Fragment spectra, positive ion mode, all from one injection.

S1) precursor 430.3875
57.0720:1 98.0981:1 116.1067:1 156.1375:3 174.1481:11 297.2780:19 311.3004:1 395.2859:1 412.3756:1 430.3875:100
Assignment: C25H52NO4+; most likely C25H51NO4 as [M+H]+. No structure assigned. Likely class: Fatty Acyls. (p = 0.98). It comes off at 4.3 min.
Possible structures for C25H51NO4 [M+H]+ (probability): CCCCCCCCCCCCCCCC(=O)OC(C)CN(CC(C)O)CC(C)O (in silico), p=0.17; other, p=0.83
Annotated peaks: 430.3875: C25H52NO4+ (precursor); 412.3756: C25H50NO3+ (loss of H2O); 297.2780: C19H37O2+; 174.1481: C9H20NO2+; 156.1375: C9H18NO+; 116.1067: C6H14NO+

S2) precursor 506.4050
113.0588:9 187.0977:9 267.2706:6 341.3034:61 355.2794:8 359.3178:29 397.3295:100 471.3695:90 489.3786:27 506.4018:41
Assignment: C27H56NO7+; most likely C27H52O7 as [M+NH4]+. No structure assigned. Likely class: Glycerolipids. (p = 1.00). It comes off at 3.7 min.
Annotated peaks: 506.4018: C27H56NO7+ (precursor); 489.3786: C27H53O7+ (loss of NH3); 471.3695: C27H51O6+ (loss of H2O + NH3); 397.3295: C24H45O4+; 359.3178: C21H43O4+; 341.3034: C21H41O3+; 267.2706: C18H35O+; 187.0977: C9H15O4+; 113.0588: C6H9O2+

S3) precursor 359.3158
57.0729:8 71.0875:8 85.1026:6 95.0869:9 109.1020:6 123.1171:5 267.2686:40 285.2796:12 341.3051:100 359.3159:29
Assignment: [M+H]+ of C21H42O4. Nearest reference: MG 18:0; the fit is partial. Branching and the place of the chain on the backbone are not determined. Belongs to monoacylglycerol. It comes off at 3.8 min.
Annotated peaks: 359.3159: C21H43O4+ (precursor); 341.3051: C21H41O3+ (loss of H2O); 285.2796: C18H37O2+ (loss of C3H6O2); 267.2686: C18H35O+ (loss of C3H8O3); 123.1171: C9H15+; 109.1020: C8H13+; 95.0869: C7H11+; 85.1026: C6H13+

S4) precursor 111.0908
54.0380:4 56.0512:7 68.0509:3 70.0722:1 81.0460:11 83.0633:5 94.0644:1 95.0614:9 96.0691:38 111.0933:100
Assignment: Composition C6H11N2+; not identified further. Likely class: Azoles. (p = 1.00). It comes off at 3.5 min.
Annotated peaks: 95.0614: C5H7N2+ (loss of CH4); 81.0460: C4H5N2+ (loss of C2H6)

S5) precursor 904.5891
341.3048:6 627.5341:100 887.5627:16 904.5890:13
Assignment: C47H87NO13P+; most likely C47H83O13P as [M+NH4]+. No structure assigned. Likely class: Glycerophospholipids. (p = 0.99). It comes off at 5.9 min.
Annotated peaks: 904.5890: C47H87NO13P+ (precursor); 887.5627: C47H84O13P+ (loss of NH3); 627.5341: C41H71O4+; 341.3048: C21H41O3+

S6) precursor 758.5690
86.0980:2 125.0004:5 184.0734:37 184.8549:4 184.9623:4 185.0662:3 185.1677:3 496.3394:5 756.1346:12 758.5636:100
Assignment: Lipid: PC 34:2 (C42H80NO8P, [M+H]+). It comes off at 6.3 min.
Annotated peaks: 758.5636: C42H81NO8P+ (precursor); 496.3394: C24H51NO7P+; 184.0734: C5H15NO4P+; 125.0004: C2H6O4P+

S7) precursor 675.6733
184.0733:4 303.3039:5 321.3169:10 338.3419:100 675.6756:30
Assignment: Composition C44H87N2O2+; not identified further. Likely class: Fatty Acyls. (p = 0.98). It comes off at 4.7 min.
Annotated peaks: 675.6756: C44H87N2O2+ (precursor); 338.3419: C22H44NO+; 321.3169: C22H41O+; 303.3039: C22H39+

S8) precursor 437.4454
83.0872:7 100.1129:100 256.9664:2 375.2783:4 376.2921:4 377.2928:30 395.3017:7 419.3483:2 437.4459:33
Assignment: C28H57N2O+; most likely C28H56N2O as [M+H]+. No structure assigned. (p = 0.95). It comes off at 4.6 min.
Annotated peaks: 437.4459: C28H57N2O+ (precursor); 100.1129: C6H14N+

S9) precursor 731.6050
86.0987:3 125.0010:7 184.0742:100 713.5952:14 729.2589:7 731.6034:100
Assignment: Lipid: SM 36:1;O2 (C41H83N2O6P, [M+H]+). It comes off at 6.6 min.
Annotated peaks: 731.6034: C41H84N2O6P+ (precursor); 713.5952: C41H82N2O5P+ (loss of H2O); 184.0742: C5H15NO4P+; 125.0010: C2H6O4P+

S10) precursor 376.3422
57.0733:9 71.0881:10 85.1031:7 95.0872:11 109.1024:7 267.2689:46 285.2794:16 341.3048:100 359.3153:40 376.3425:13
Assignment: C21H46NO4+; most likely C21H42O4 as [M+NH4]+. No structure assigned. Likely class: Glycerolipids. (p = 0.99). It comes off at 3.9 min.
Annotated peaks: 376.3425: C21H46NO4+ (precursor); 359.3153: C21H43O4+ (loss of NH3); 341.3048: C21H41O3+ (loss of H2O + NH3); 285.2794: C18H37O2+ (loss of C3H9NO2); 267.2689: C18H35O+; 109.1024: C8H13+

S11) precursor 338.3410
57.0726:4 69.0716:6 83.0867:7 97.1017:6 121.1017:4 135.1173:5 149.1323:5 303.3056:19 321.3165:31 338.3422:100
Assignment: C22H43NO, seen as [M+H]+: FA 22:1 amide. The chain is known only by its carbons and double bonds. (fatty acid amide). It comes off at 4.6 min.
Annotated peaks: 338.3422: C22H44NO+ (precursor); 321.3165: C22H41O+ (loss of NH3); 303.3056: C22H39+ (loss of H2O + NH3); 149.1323: C11H17+; 135.1173: C10H15+; 121.1017: C9H13+; 97.1017: C7H13+; 83.0867: C6H11+

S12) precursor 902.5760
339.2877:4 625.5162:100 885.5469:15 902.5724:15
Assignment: C47H85NO13P+; most likely C47H81O13P as [M+NH4]+. No structure assigned. Likely class: Glycerophospholipids. (p = 1.00). It comes off at 5.4 min.
Annotated peaks: 902.5724: C47H85NO13P+ (precursor); 885.5469: C47H82O13P+ (loss of NH3)

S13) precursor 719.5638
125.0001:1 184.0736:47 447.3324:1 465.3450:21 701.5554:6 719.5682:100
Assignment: C39H80N2O7P+; most likely C39H79N2O7P as [M+H]+. No structure assigned. (p = 0.92). It comes off at 5.0 min.
Annotated peaks: 719.5682: C39H80N2O7P+ (precursor); 701.5554: C39H78N2O6P+ (loss of H2O); 465.3450: C23H50N2O5P+; 184.0736: C5H15NO4P+

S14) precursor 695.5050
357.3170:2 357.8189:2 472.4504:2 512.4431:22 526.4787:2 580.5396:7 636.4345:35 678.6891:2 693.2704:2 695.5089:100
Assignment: [M+Na]+ of SM 32:2;O2, C37H73N2O6P. (p = 0.94). It comes off at 4.6 min.
Annotated peaks: 695.5089: C37H73N2NaO6P+ (precursor); 636.4345: C34H64NNaO6P+ (loss of C3H9N); 357.3170: C25H41O+

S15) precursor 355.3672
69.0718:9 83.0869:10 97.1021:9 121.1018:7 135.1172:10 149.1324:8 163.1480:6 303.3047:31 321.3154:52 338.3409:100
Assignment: Best ion formula, uncertain: C22H47N2O+. (p = 0.81). It comes off at 4.6 min.
Annotated peaks: 338.3409: C22H44NO+ (loss of NH3); 163.1480: C12H19+; 149.1324: C11H17+; 135.1172: C10H15+; 121.1018: C9H13+; 97.1021: C7H13+; 83.0869: C6H11+

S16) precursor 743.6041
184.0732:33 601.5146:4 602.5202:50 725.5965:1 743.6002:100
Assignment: [M+H]+ of SM 37:2;O2, C42H83N2O6P (rule-based lipid annotation). It comes off at 6.5 min.
Annotated peaks: 743.6002: C42H84N2O6P+ (precursor); 184.0732: C5H15NO4P+

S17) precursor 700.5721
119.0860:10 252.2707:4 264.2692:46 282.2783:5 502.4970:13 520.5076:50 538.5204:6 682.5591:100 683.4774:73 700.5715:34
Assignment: HexCer 18:1;O2/16:0, C40H77NO8, [M+H]+; hexosylceramide by its class-specific fragments. It comes off at 6.2 min.
Annotated peaks: 700.5715: C40H78NO8+ (precursor); 682.5591: C40H76NO7+ (loss of H2O); 538.5204: C34H68NO3+; 520.5076: C34H66NO2+; 502.4970: C34H64NO+; 282.2783: C18H36NO+; 264.2692: C18H34N+; 252.2707: C17H34N+; 119.0860: C9H11+

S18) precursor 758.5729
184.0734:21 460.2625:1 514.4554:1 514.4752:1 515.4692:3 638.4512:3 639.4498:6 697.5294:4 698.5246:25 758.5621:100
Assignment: Lipid: PC 34:2 (C42H80NO8P, [M+H]+). It comes off at 5.2 min.
Annotated peaks: 758.5621: C42H81NO8P+ (precursor); 515.4692: C31H63O5+; 184.0734: C5H15NO4P+

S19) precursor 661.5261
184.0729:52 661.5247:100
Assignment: C36H74N2O6P+; most likely C36H73N2O6P as [M+H]+. No structure assigned. Likely class: Sphingolipids. (p = 0.99). It comes off at 4.9 min.
Annotated peaks: 661.5247: C36H74N2O6P+ (precursor); 184.0729: C5H15NO4P+

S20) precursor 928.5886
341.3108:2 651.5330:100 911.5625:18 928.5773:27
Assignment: [M+NH4]+ of PI 40:6, C49H83O13P (rule-based lipid annotation). It comes off at 5.9 min.
Annotated peaks: 911.5625: C49H84O13P+ (loss of NH3)

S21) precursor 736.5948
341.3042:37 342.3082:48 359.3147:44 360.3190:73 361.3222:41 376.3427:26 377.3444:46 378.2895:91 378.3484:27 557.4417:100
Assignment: Not annotated. It comes off at 3.7 min.

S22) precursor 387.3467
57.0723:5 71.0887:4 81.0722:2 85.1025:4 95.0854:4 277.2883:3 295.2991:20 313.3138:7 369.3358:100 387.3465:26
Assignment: Composition C23H47O4+; not identified further. Likely class: Glycerolipids. (p = 1.00). It comes off at 4.7 min.
Annotated peaks: 387.3465: C23H47O4+ (precursor); 369.3358: C23H45O3+ (loss of H2O); 295.2991: C20H39O+ (loss of C3H8O3); 95.0854: C7H11+; 85.1025: C6H13+

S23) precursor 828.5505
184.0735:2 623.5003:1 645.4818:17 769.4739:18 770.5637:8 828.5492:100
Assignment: C46H80NNaO8P+; most likely C46H80NO8P as [M+Na]+. No structure assigned. Likely class: Glycerophospholipids. (p = 0.92). It comes off at 6.1 min.
Annotated peaks: 828.5492: C46H80NNaO8P+ (precursor); 769.4739: C43H71NaO8P+ (loss of C3H9N)

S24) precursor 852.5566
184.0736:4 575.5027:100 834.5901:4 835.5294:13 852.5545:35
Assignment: C43H83NO13P+; most likely C43H79O13P as [M+NH4]+. No structure assigned. Likely class: Glycerophospholipids. (p = 0.97). It comes off at 5.3 min.
Annotated peaks: 852.5545: C43H83NO13P+ (precursor); 835.5294: C43H80O13P+ (loss of NH3); 575.5027: C37H67O4+; 184.0736: C5H15NO4P+

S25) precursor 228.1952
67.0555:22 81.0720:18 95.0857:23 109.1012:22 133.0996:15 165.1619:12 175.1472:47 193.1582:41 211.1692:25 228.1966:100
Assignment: Composition C13H26NO2+; not identified further. Likely class: Fatty Acyls. (p = 1.00). It comes off at 3.4 min.
Annotated peaks: 228.1966: C13H26NO2+ (precursor); 211.1692: C13H23O2+ (loss of NH3); 193.1582: C13H21O+ (loss of H2O + NH3); 175.1472: C13H19+ (loss of 2 H2O + NH3); 109.1012: C8H13+; 95.0857: C7H11+; 67.0555: C5H7+

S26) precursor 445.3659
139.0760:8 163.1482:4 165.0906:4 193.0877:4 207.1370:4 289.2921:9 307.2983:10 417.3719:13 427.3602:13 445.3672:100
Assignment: Composition C29H49O3+; not identified further. (p = 0.98). It comes off at 6.1 min.
Annotated peaks: 445.3672: C29H49O3+ (precursor); 427.3602: C29H47O2+ (loss of H2O); 417.3719: C28H49O2+ (loss of CO); 307.2983: C21H39O+; 207.1370: C13H19O2+; 193.0877: C11H13O3+; 165.0906: C10H13O2+; 163.1482: C12H19+; 139.0760: C8H11O2+

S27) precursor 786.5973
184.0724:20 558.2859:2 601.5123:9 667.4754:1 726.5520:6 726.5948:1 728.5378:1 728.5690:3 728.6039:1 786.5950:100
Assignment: [M+H]+ of PC 36:2, C44H84NO8P (rule-based lipid annotation). Sum composition; the individual chains are not resolved. It comes off at 5.8 min.
Annotated peaks: 786.5950: C44H85NO8P+ (precursor); 184.0724: C5H15NO4P+

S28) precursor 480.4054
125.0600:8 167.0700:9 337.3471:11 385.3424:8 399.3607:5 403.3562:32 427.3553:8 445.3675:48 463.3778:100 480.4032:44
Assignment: Composition C29H54NO4+; not identified further. (p = 0.99). It comes off at 5.0 min.
Annotated peaks: 480.4032: C29H54NO4+ (precursor); 463.3778: C29H51O4+ (loss of NH3); 445.3675: C29H49O3+ (loss of H2O + NH3); 427.3553: C29H47O2+ (loss of 2 H2O + NH3); 403.3562: C27H47O2+ (loss of C2H7NO2); 399.3607: C28H47O+ (loss of CH7NO3); 337.3471: C23H45O+; 167.0700: C9H11O3+; 125.0600: C7H9O2+

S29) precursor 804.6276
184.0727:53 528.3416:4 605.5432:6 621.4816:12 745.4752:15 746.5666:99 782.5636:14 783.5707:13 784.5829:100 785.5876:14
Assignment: Unknown. It comes off at 6.6 min.

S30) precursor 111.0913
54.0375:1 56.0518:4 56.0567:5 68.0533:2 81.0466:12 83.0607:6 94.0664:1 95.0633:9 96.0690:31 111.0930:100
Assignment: Composition C6H11N2+; not identified further. Likely class: Azoles. (p = 1.00). It comes off at 5.8 min.
Annotated peaks: 111.0930: C6H11N2+ (precursor); 94.0664: C6H8N+ (loss of NH3); 83.0607: C4H7N2+ (loss of C2H4)

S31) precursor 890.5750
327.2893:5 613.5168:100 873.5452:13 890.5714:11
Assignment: C46H85NO13P+; most likely C46H81O13P as [M+NH4]+. No structure assigned. Likely class: Glycerophospholipids. (p = 0.99). It comes off at 5.6 min.
Annotated peaks: 890.5714: C46H85NO13P+ (precursor); 873.5452: C46H82O13P+ (loss of NH3); 613.5168: C40H69O4+; 327.2893: C20H39O3+

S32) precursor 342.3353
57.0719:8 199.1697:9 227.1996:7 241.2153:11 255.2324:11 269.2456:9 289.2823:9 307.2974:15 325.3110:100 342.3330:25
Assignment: Composition C21H44NO2+; not identified further. (p = 0.97). It comes off at 4.2 min.
Annotated peaks: 342.3330: C21H44NO2+ (precursor); 325.3110: C21H41O2+ (loss of NH3); 307.2974: C21H39O+ (loss of H2O + NH3); 269.2456: C17H33O2+ (loss of C4H11N); 255.2324: C16H31O2+ (loss of C5H13N); 241.2153: C15H29O2+; 227.1996: C14H27O2+; 199.1697: C12H23O2+

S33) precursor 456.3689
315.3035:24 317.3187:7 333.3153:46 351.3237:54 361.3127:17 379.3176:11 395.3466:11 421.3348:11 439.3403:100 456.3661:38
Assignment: C26H50NO5+; most likely C26H46O5 as [M+NH4]+. No structure assigned. (p = 0.98). It comes off at 4.1 min.
Possible structures for C26H46O5 [M+NH4]+ (probability): CCCCCCCCCCCCCCCCCC=C1CC(CO)(COC(C)=O)OC1=O, p=0.46; other, p=0.54
Annotated peaks: 456.3661: C26H50NO5+ (precursor); 439.3403: C26H47O5+ (loss of NH3); 421.3348: C26H45O4+ (loss of H2O + NH3); 361.3127: C24H41O2+ (loss of C2H9NO3); 351.3237: C23H43O2+; 333.3153: C23H41O+; 317.3187: C23H41+; 315.3035: C23H39+

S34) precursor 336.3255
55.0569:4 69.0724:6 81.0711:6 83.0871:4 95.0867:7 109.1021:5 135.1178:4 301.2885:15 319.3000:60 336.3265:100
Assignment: Composition C22H42NO+; not identified further. (p = 0.99). It comes off at 4.0 min.
Annotated peaks: 336.3265: C22H42NO+ (precursor); 319.3000: C22H39O+ (loss of NH3); 301.2885: C22H37+ (loss of H2O + NH3); 135.1178: C10H15+; 109.1021: C8H13+; 95.0867: C7H11+; 81.0711: C6H9+

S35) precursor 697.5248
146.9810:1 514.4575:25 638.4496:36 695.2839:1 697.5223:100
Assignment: [M+Na]+ of SM 32:1;O2, C37H75N2O6P. (p = 0.97). It comes off at 5.2 min.
Annotated peaks: 697.5223: C37H75N2NaO6P+ (precursor); 638.4496: C34H66NNaO6P+ (loss of C3H9N)

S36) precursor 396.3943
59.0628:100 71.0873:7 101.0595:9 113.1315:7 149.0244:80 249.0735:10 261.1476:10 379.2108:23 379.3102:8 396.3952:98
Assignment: Unassigned. It comes off at 4.3 min.

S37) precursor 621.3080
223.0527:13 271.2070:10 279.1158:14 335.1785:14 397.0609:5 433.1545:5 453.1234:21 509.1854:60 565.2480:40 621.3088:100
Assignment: C33H51O7P2+; most likely C33H50O7P2 as [M+H]+. No structure assigned. Likely class: Benzene and substituted derivatives. (p = 0.95). It comes off at 4.8 min.
Possible structures for C33H50O7P2 [M+H]+ (probability): CC(C)(C)c1ccc(OP2OCC3(CO2)COP(=O)(Oc2ccc(C(C)(C)C)cc2C(C)(C)C)OC3)c(C(C)(C)C)c1, p=0.30; CC(C)(C)c1ccc(OP2(=O)OCC3(CO2)COP(=O)(c2ccc(C(C)(C)C)cc2C(C)(C)C)OC3)c(C(C)(C)C)c1 (in silico), p=0.04; other, p=0.66
Annotated peaks: 621.3088: C33H51O7P2+ (precursor); 565.2480: C29H43O7P2+ (loss of C4H8); 509.1854: C25H35O7P2+; 453.1234: C21H27O7P2+; 433.1545: C19H31O7P2+; 397.0609: C17H19O7P2+; 271.2070: C19H27O+

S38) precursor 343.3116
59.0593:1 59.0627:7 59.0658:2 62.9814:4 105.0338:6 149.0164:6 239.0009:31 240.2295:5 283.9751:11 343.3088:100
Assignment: No confident match or formula. It comes off at 3.7 min.

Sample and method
Source: Homo sapiens
Method: positive mode QTOF
Clinical group: bipolar disorder (type I)
Material: fasted plasma
Data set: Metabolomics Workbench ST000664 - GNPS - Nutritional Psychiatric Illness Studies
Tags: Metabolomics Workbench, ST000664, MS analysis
